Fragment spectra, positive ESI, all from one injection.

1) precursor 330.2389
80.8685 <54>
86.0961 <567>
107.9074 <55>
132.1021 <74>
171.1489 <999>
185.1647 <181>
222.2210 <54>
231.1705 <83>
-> C16H32N3O4+; most likely C16H31N3O4 as [M+H]+. No structure assigned. Estimated probability 0.95. Observed at 8.3 min.
Structure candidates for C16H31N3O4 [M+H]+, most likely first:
Val-Val-Ile, CCC(C)C(NC(=O)C(NC(=O)C(N)C(C)C)C(C)C)C(=O)O, p=25%
Val-Val-Leu, CC(C)CC(NC(=O)C(NC(=O)C(N)C(C)C)C(C)C)C(=O)O, p=16%
something else, p=59%
Peak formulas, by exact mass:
86.0961 C5H12N+
132.1021 C6H14NO2+
171.1489 C9H19N2O+
185.1647 C10H21N2O+
222.2210 C15H28N+
231.1705 C11H23N2O3+

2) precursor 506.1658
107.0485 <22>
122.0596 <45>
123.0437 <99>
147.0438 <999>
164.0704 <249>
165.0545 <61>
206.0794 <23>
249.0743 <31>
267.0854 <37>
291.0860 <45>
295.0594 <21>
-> Composition C24H28NO11+; not identified further. Estimated probability 0.99. Observed at 8.3 min.
Peak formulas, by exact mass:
122.0596 C7H8NO+
123.0437 C7H7O2+
147.0438 C9H7O2+
164.0704 C9H10NO2+
165.0545 C9H9O3+
291.0860 C15H15O6+

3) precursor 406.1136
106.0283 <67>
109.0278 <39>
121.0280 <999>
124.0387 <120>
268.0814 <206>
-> Composition C19H20NO9+; not identified further. Estimated probability 0.99. Observed at 8.3 min.
Peak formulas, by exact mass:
106.0283 C6H4NO+
121.0280 C7H5O2+
124.0387 C6H6NO2+
268.0814 C12H14NO6+

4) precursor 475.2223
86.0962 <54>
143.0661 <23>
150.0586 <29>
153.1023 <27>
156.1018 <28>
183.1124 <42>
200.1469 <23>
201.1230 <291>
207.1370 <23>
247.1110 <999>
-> Composition C20H35N4O7S+; not identified further. Class: Polypeptides. Estimated probability 0.99. Observed at 8.5 min.
Peak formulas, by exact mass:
86.0962 C5H12N+
183.1124 C9H15N2O2+
201.1230 C9H17N2O3+

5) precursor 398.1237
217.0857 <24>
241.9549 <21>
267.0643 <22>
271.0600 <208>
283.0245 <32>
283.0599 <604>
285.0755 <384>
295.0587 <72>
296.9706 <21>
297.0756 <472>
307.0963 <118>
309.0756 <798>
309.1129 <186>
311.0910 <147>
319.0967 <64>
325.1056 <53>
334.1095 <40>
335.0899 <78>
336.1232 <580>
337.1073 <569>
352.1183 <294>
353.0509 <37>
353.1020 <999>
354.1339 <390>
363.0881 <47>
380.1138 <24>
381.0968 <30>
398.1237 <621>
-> Composition C21H20NO7+; not identified further. Estimated probability 0.99. Observed at 8.5 min.
Peak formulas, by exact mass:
271.0600 C15H11O5+
283.0599 C16H11O5+
285.0755 C16H13O5+
295.0587 C17H11O5+
297.0756 C17H13O5+
307.0963 C19H15O4+
309.0756 C18H13O5+
311.0910 C18H15O5+
325.1056 C19H17O5+
335.0899 C20H15O5+
353.1020 C20H17O6+
398.1237 C21H20NO7+ (precursor)

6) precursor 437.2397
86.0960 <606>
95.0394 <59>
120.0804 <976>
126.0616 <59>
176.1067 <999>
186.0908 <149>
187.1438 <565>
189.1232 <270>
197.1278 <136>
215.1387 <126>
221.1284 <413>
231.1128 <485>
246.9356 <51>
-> C21H33N4O6+; most likely C21H32N4O6 as [M+H]+. No structure assigned. Class: Polypeptides. Estimated probability 0.98. Observed at 8.8 min.
Peak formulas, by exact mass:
86.0960 C5H12N+
120.0804 C8H10N+
176.1067 C11H14NO+
186.0908 C12H12NO+
187.1438 C9H19N2O2+
189.1232 C8H17N2O3+
197.1278 C10H17N2O2+
215.1387 C10H19N2O3+
221.1284 C12H17N2O2+
231.1128 C13H15N2O2+

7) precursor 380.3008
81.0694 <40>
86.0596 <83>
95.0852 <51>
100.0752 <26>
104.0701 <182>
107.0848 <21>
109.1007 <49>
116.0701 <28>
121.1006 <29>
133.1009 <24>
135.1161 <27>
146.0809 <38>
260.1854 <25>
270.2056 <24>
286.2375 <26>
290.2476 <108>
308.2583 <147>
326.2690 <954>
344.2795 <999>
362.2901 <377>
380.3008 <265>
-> C19H42NO6+; most likely C19H41NO6 as [M+H]+. No structure assigned. Estimated probability 0.86. Observed at 8.9 min.
Peak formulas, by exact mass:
86.0596 C4H8NO+
95.0852 C7H11+
104.0701 C4H10NO2+
109.1007 C8H13+
290.2476 C19H32NO+
308.2583 C19H34NO2+
326.2690 C19H36NO3+
344.2795 C19H38NO4+
362.2901 C19H40NO5+
380.3008 C19H42NO6+ (precursor)

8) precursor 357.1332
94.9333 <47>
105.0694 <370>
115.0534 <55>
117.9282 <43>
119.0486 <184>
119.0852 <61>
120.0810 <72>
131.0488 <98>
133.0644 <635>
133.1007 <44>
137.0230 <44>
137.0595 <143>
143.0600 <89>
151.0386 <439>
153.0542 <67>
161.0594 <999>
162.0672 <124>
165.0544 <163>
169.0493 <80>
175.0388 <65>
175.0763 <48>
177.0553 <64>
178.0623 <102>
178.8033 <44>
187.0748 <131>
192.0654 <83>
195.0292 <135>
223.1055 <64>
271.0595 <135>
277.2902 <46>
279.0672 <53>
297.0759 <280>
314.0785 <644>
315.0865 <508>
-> Composition C20H21O6+; not identified further. Estimated probability 0.99. Observed at 8.9 min.
Peak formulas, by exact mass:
105.0694 C8H9+
115.0534 C9H7+
119.0486 C8H7O+
119.0852 C9H11+
131.0488 C9H7O+
133.0644 C9H9O+
133.1007 C10H13+
137.0230 C7H5O3+
137.0595 C8H9O2+
151.0386 C8H7O3+
153.0542 C8H9O3+
161.0594 C10H9O2+
162.0672 C10H10O2+•
165.0544 C9H9O3+
169.0493 C8H9O4+
175.0388 C10H7O3+
178.0623 C10H10O3+•
187.0748 C12H11O2+
195.0292 C9H7O5+
271.0595 C15H11O5+
297.0759 C17H13O5+
314.0785 C17H14O6+•

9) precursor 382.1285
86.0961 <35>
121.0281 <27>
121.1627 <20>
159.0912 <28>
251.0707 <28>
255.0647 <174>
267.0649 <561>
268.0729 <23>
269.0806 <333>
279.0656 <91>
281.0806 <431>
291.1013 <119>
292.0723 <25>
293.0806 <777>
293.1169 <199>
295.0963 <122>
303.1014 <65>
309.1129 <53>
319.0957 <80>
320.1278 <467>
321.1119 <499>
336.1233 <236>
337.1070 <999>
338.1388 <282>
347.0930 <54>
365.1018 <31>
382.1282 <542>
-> Composition C21H20NO6+; not identified further. Estimated probability 0.99. Observed at 8.9 min.
Peak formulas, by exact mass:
255.0647 C15H11O4+
267.0649 C16H11O4+
269.0806 C16H13O4+
281.0806 C17H13O4+
291.1013 C19H15O3+
293.0806 C18H13O4+
293.1169 C19H17O3+
295.0963 C18H15O4+
303.1014 C20H15O3+
319.0957 C20H15O4+
320.1278 C20H18NO3+
321.1119 C20H17O4+
337.1070 C20H17O5+
382.1282 C21H20NO6+ (precursor)

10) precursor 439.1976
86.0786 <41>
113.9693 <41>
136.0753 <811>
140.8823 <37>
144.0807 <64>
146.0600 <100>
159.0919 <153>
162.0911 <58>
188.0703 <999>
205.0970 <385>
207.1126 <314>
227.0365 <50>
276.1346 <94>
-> C23H27N4O5+; most likely C23H26N4O5 as [M+H]+. No structure assigned. Class: Polypeptides. Estimated probability 0.97. Observed at 9.0 min.
Structure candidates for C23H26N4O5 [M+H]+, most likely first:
CC(N)C(=O)NC(Cc1ccc(O)cc1)C(=O)NC(Cc1c[nH]c2ccccc12)C(=O)O, p=44%
something else, p=56%
Peak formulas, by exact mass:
136.0753 C8H10NO+
144.0807 C10H10N+
146.0600 C9H8NO+
159.0919 C10H11N2+
162.0911 C10H12NO+
188.0703 C11H10NO2+
205.0970 C11H13N2O2+
207.1126 C11H15N2O2+

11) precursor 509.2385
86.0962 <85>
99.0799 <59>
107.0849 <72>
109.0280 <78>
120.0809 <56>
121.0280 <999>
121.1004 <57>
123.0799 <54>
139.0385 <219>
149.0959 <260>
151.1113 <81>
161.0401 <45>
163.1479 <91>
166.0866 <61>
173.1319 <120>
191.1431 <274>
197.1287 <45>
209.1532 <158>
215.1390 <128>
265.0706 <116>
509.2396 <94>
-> Composition C26H37O10+; not identified further. Estimated probability 0.94. Observed at 9.1 min.
Peak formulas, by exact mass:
99.0799 C6H11O+
107.0849 C8H11+
109.0280 C6H5O2+
121.0280 C7H5O2+
121.1004 C9H13+
123.0799 C8H11O+
139.0385 C7H7O3+
149.0959 C10H13O+
151.1113 C10H15O+
163.1479 C12H19+
173.1319 C13H17+
191.1431 C13H19O+
209.1532 C13H21O2+
265.0706 C13H13O6+
509.2396 C26H37O10+ (precursor)

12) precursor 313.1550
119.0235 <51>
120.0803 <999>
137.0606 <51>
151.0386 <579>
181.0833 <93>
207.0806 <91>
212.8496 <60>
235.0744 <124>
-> C18H21N2O3+; most likely C18H20N2O3 as [M+H]+. No structure assigned. Estimated probability 0.86. Observed at 9.2 min.
Structure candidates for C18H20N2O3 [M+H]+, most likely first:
Phe-Phe, NC(Cc1ccccc1)C(=O)NC(Cc1ccccc1)C(=O)O, p=47%
something else, p=53%
Peak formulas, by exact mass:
120.0803 C8H10N+
151.0386 C8H7O3+
207.0806 C15H11O+
235.0744 C16H11O2+

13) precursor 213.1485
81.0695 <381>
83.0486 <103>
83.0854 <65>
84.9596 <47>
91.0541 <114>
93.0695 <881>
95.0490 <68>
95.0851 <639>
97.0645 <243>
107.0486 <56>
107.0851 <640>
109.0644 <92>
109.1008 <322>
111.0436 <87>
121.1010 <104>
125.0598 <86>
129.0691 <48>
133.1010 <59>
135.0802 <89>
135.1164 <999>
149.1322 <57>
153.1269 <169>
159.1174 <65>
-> C12H21O3+; most likely C12H20O3 as [M+H]+. No structure assigned. Estimated probability 0.94. Observed at 9.3 min.
Peak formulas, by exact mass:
81.0695 C6H9+
83.0486 C5H7O+
83.0854 C6H11+
91.0541 C7H7+
93.0695 C7H9+
95.0490 C6H7O+
95.0851 C7H11+
97.0645 C6H9O+
107.0486 C7H7O+
107.0851 C8H11+
109.0644 C7H9O+
109.1008 C8H13+
111.0436 C6H7O2+
121.1010 C9H13+
125.0598 C7H9O2+
129.0691 C10H9+
133.1010 C10H13+
135.0802 C9H11O+
135.1164 C10H15+
149.1322 C11H17+
153.1269 C10H17O+
159.1174 C12H15+

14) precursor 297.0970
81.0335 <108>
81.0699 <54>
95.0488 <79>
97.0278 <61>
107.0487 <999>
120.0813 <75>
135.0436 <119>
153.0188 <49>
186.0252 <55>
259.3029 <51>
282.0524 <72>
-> Composition C14H17O7+; not identified further. Estimated probability 1.00. Observed at 9.3 min.
Peak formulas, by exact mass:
81.0335 C5H5O+
81.0699 C6H9+
95.0488 C6H7O+
97.0278 C5H5O2+
107.0487 C7H7O+
135.0436 C8H7O2+

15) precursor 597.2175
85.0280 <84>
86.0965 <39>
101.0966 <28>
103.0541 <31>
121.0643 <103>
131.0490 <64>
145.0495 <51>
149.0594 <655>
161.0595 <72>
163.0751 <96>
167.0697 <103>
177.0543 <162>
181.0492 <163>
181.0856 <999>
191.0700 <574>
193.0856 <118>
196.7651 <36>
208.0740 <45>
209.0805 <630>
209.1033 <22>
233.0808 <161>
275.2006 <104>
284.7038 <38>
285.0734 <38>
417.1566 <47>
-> Composition C28H37O14+; not identified further. Estimated probability 1.00. Observed at 9.3 min.
Peak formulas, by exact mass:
85.0280 C4H5O2+
121.0643 C8H9O+
131.0490 C9H7O+
145.0495 C6H9O4+
149.0594 C9H9O2+
161.0595 C10H9O2+
163.0751 C10H11O2+
167.0697 C9H11O3+
177.0543 C10H9O3+
181.0492 C9H9O4+
181.0856 C10H13O3+
191.0700 C11H11O3+
193.0856 C11H13O3+
209.0805 C11H13O4+
233.0808 C13H13O4+
275.2006 C18H27O2+

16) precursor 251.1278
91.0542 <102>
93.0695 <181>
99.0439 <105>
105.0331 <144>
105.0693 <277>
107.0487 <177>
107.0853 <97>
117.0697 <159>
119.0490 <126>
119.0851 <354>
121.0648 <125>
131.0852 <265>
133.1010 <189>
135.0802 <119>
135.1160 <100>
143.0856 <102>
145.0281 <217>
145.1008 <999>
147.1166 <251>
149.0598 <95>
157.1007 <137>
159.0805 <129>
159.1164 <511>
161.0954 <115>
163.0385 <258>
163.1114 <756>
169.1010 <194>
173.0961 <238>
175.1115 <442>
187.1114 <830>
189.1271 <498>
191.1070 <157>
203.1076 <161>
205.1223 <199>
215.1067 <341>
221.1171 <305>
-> C14H19O4+; most likely C14H18O4 as [M+H]+. No structure assigned. Estimated probability 0.94. Observed at 9.4 min.
Peak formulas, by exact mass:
91.0542 C7H7+
93.0695 C7H9+
99.0439 C5H7O2+
105.0331 C7H5O+
105.0693 C8H9+
107.0487 C7H7O+
107.0853 C8H11+
117.0697 C9H9+
119.0490 C8H7O+
119.0851 C9H11+
121.0648 C8H9O+
131.0852 C10H11+
133.1010 C10H13+
135.0802 C9H11O+
135.1160 C10H15+
143.0856 C11H11+
145.1008 C11H13+
147.1166 C11H15+
149.0598 C9H9O2+
157.1007 C12H13+
159.0805 C11H11O+
159.1164 C12H15+
161.0954 C11H13O+
163.0385 C9H7O3+
163.1114 C11H15O+
169.1010 C13H13+
173.0961 C12H13O+
175.1115 C12H15O+
187.1114 C13H15O+
189.1271 C13H17O+
191.1070 C12H15O2+
205.1223 C13H17O2+
215.1067 C14H15O2+
221.1171 C13H17O3+

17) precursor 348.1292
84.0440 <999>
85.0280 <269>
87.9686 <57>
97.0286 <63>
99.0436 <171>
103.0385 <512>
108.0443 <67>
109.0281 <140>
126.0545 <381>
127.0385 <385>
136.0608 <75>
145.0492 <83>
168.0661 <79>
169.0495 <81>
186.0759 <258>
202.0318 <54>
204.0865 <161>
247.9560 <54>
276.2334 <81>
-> Composition C14H22NO9+; not identified further. Class: Organooxygen compounds. Estimated probability 0.98. Observed at 9.4 min.
Peak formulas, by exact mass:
84.0440 C4H6NO+
85.0280 C4H5O2+
97.0286 C5H5O2+
99.0436 C5H7O2+
103.0385 C4H7O3+
108.0443 C6H6NO+
109.0281 C6H5O2+
126.0545 C6H8NO2+
127.0385 C6H7O3+
136.0608 C4H10NO4+
145.0492 C6H9O4+
169.0495 C8H9O4+
186.0759 C8H12NO4+
204.0865 C8H14NO5+

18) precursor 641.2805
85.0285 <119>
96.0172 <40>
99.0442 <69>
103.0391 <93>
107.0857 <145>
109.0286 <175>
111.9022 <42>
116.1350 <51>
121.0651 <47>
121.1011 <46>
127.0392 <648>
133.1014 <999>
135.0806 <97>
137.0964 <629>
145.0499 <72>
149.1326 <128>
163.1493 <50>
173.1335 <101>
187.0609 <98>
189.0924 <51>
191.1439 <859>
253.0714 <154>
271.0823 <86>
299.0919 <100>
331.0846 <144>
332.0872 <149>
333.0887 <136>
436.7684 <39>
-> Composition C31H45O14+; not identified further. Estimated probability 0.94. Observed at 9.4 min.
Peak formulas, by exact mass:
85.0285 C4H5O2+
99.0442 C5H7O2+
103.0391 C4H7O3+
107.0857 C8H11+
109.0286 C6H5O2+
121.0651 C8H9O+
121.1011 C9H13+
127.0392 C6H7O3+
133.1014 C10H13+
135.0806 C9H11O+
137.0964 C9H13O+
145.0499 C6H9O4+
149.1326 C11H17+
332.0872 C17H16O7+•

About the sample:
Sample origin: Sorghum bicolor
MS platform: Orbitrap Fusion
Material: root
Method: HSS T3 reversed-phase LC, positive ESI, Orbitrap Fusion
Strain: accession PI29
Data set: Sorghum Root Metabolomics
Tags: Sorghum, root, plant
Accession: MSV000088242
